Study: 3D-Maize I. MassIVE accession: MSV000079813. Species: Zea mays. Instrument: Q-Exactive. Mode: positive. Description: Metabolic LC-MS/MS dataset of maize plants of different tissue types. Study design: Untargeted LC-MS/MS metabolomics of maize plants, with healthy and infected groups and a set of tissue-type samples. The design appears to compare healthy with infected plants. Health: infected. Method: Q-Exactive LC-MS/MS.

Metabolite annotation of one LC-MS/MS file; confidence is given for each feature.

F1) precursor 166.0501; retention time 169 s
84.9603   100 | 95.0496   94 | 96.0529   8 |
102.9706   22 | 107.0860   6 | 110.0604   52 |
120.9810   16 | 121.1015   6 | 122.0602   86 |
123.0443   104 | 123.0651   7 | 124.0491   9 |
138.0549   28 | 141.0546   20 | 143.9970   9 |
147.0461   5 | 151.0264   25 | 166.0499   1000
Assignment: Assigned ions: 138.0549 C7H8NO2+, 123.0443 C7H7O2+, 122.0602 C7H8NO+, 110.0604 C6H8NO+, 95.0496 C6H7O+. Composition C8H8NO3+; not identified further. Class: Benzoxazoles. May be an in-source fragment. Estimated probability 1.00.

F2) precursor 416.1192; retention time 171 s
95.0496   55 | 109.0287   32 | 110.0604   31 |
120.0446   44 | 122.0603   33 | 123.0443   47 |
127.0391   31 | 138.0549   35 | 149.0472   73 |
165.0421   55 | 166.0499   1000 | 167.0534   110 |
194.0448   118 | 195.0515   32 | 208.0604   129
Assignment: Assigned ions: 208.0604 C10H10NO4+, 194.0448 C9H8NO4+, 166.0499 C8H8NO3+. Likely formula C17H21NO11 ([M+H]+, ion C17H22NO11+). Estimated probability 0.94.

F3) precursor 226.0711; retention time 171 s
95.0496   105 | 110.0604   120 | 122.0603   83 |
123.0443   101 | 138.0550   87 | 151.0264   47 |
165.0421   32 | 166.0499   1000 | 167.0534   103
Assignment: Composition C10H12NO5+; not identified further. Estimated probability 1.00.

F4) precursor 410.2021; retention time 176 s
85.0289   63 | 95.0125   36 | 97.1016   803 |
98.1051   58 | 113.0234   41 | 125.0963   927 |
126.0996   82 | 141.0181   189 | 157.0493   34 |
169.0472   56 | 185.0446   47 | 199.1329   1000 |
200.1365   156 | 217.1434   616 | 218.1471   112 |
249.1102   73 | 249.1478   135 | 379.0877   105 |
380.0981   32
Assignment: Fragment formulas: 217.1434 C11H21O4+, 199.1329 C11H19O3+, 141.0181 C6H5O4+, 125.0963 C8H13O+, 97.1016 C7H13+, 85.0289 C4H5O2+. Likely formula C17H28O10 ([M+NH4]+, ion C17H32NO10+). Estimated probability 0.97.

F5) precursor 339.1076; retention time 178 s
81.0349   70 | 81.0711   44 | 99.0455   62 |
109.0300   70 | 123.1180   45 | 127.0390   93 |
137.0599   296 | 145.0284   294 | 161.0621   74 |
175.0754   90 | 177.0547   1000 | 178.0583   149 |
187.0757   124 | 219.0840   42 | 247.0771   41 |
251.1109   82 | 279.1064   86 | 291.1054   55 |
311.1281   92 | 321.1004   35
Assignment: Main product ions: 177.0547 C10H9O3+, 145.0284 C9H5O2+, 137.0599 C8H9O2+. Composition C16H19O8+; not identified further. Estimated probability 0.98.

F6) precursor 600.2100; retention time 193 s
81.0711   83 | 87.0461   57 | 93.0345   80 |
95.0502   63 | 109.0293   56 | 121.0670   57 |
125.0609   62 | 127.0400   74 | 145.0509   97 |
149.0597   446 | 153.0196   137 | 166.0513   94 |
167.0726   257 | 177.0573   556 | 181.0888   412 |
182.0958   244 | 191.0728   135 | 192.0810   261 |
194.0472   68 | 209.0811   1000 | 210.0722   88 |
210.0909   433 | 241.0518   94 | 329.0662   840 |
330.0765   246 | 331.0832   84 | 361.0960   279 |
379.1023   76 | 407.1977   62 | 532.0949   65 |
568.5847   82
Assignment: Main product ions: 330.0765 C20H12NO4+, 329.0662 C17H13O7+, 209.0811 C11H13O4+, 192.0810 C14H10N+, 153.0196 C7H5O4+, 149.0597 C9H9O2+. Composition C30H34NO12+; not identified further. Estimated probability 0.92.

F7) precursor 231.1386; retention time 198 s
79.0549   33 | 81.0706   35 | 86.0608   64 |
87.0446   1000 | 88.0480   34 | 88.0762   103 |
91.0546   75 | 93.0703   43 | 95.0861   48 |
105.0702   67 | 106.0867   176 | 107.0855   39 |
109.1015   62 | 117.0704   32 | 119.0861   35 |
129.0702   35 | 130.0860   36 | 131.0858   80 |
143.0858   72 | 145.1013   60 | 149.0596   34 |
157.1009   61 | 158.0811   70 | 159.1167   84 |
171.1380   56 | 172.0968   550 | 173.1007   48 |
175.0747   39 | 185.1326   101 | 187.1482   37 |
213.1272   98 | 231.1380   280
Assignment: Assigned ions: 213.1272 C15H17O+, 185.1326 C14H17+, 87.0446 C4H7O2+. Composition C15H19O2+; not identified further. Estimated probability 1.00.
Chance of each structure: Dehydrocostus lactone, C=C1C(=O)OC2C1CCC(=C)C1CCC(=C)C12 as [M+H]+ (8%); Atractylenolide III, C=C1CCCC2(C)CC3(O)OC(=O)C(C)=C3CC12 as [M+H-H2O]+ (4%); C=C1C(=O)OC2C1CCC1(C)C3CC3C(=C)C21 as [M+H]+ (3%); other (85%)

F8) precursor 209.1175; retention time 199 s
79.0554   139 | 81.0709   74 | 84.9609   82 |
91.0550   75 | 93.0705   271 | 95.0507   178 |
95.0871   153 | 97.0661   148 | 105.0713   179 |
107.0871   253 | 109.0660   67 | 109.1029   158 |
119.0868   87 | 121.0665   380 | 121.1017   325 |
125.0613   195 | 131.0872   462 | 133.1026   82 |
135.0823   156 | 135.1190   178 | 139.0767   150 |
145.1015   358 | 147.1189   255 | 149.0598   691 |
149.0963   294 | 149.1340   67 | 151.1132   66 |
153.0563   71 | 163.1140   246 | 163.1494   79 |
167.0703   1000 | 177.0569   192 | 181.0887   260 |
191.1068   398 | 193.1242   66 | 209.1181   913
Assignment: Composition C12H17O3+; not identified further. This ion alone may not settle the call. Estimated probability 0.91.

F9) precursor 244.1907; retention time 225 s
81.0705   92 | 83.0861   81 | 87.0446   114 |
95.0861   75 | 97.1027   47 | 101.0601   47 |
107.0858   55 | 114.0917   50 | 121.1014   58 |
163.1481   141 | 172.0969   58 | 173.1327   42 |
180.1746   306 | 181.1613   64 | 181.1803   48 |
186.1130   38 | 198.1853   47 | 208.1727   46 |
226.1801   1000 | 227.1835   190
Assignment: Likely formula C13H25NO3 ([M+H]+, ion C13H26NO3+). Class: Fatty Acyls. Estimated probability 0.96.
Chance of each structure for C13H25NO3 [M+H]+: 13-amino-13-oxotridecanoic acid, NC(=O)CCCCCCCCCCCC(=O)O (in silico) (21%); other (79%)

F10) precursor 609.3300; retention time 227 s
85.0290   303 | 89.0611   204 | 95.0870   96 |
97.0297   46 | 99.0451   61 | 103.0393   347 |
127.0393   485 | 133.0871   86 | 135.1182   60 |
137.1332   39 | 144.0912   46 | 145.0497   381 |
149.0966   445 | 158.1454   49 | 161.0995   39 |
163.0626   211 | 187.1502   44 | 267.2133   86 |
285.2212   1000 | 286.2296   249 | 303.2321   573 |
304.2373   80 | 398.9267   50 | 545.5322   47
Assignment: Composition C32H49O11+; not identified further. Estimated probability 0.92.

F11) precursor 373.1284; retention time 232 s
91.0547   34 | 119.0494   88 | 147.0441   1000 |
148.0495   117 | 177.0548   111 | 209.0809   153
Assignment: Fragment formulas: 209.0809 C11H13O4+, 177.0548 C10H9O3+, 147.0441 C9H7O2+. Likely formula C20H20O7 ([M+H]+, ion C20H21O7+). Estimated probability 0.90.

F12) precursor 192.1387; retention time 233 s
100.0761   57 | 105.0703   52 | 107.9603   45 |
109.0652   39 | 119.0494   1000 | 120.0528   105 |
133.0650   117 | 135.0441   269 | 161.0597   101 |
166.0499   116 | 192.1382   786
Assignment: Fragment formulas: 133.0650 C9H9O+, 119.0494 C8H7O+, 100.0761 C5H10NO+. Composition C12H18NO+; not identified further. Class: Benzene and substituted derivatives. Estimated probability 1.00.

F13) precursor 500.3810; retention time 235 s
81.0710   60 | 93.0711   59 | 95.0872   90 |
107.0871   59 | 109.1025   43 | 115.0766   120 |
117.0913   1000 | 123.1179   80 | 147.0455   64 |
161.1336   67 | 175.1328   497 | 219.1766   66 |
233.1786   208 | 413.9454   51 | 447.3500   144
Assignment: Fragment formulas: 175.1328 C9H19O3+, 117.0913 C6H13O2+. Composition C24H54NO9+; not identified further. Class: Organooxygen compounds. Estimated probability 1.00.

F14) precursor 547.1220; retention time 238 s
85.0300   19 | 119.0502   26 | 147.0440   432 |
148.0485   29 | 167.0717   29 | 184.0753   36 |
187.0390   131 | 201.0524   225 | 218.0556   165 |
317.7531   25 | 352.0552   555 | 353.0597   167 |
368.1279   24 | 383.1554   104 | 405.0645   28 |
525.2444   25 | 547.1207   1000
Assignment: Fragments: 201.0524 C10H10NaO3+, 187.0390 C11H7O3+, 167.0717 C9H11O3+, 147.0440 C9H7O2+. Likely formula C27H24O11 ([M+Na]+, ion C27H24NaO11+). Estimated probability 0.97.

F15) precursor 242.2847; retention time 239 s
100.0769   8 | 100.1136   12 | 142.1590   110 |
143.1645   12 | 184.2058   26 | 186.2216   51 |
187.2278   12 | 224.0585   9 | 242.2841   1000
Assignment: Main product ions: 186.2216 C12H28N+, 184.2058 C12H26N+, 142.1590 C9H20N+. Best structure, with high confidence: Tetrabutylammonium, CCCC[N+](CCCC)(CCCC)CCCC (C16H36N, [M]+). Class: Organonitrogen compounds. Estimated probability 0.96.
Chance of each structure for C16H36N [M]+: Tetrabutylammonium, CCCC[N+](CCCC)(CCCC)CCCC (96%); other (4%)

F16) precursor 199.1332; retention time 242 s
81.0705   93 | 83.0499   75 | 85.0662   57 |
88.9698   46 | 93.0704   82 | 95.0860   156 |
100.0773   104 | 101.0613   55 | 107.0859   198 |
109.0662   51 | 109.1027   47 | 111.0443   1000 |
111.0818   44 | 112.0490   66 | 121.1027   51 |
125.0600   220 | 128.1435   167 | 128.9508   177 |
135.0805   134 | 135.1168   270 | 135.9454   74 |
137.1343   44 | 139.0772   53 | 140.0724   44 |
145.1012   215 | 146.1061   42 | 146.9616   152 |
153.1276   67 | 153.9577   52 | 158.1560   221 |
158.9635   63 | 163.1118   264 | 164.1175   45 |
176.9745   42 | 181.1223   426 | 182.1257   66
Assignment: Fragments: 181.1223 C11H17O2+, 163.1118 C11H15O+, 135.1168 C10H15+, 111.0443 C6H7O2+. Composition C11H19O3+; not identified further. Estimated probability 1.00.

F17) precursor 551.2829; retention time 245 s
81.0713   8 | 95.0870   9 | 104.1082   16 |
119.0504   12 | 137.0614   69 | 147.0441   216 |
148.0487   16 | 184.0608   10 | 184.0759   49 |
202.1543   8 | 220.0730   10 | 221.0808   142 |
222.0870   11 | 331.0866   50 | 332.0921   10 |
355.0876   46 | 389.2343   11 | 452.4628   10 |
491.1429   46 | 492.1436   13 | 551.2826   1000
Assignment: Likely formula C27H44O10 ([M+Na]+, ion C27H44NaO10+). This ion alone may not settle the call. Estimated probability 0.91.

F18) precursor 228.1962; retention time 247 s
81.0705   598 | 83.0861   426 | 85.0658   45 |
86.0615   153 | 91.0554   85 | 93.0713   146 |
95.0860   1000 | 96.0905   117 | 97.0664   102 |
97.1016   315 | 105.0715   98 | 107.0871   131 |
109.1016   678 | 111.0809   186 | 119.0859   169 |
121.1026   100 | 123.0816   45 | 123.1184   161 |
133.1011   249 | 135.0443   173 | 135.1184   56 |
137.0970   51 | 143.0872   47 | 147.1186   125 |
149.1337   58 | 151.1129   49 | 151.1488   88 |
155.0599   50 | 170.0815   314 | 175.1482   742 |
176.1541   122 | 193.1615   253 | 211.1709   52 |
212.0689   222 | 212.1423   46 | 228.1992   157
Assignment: Fragment formulas: 175.1482 C13H19+, 95.0860 C7H11+. Composition C13H26NO2+; not identified further. Class: Fatty Acyls. Estimated probability 1.00.
